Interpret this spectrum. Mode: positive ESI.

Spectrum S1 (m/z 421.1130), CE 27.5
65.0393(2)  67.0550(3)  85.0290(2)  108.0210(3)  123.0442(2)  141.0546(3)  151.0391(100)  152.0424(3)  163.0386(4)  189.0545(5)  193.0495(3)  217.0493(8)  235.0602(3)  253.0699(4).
C20H21O10+; most likely C20H20O10 as [M+H]+. No structure assigned. Estimated probability 0.84.
Fragment ions: 217.0493 C12H9O4+ | 189.0545 C11H9O3+ | 163.0386 C9H7O3+ | 151.0391 C8H7O3+

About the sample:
Organism listed for the study: Scutellaria barbata
Instrument: Q Exactive
Project: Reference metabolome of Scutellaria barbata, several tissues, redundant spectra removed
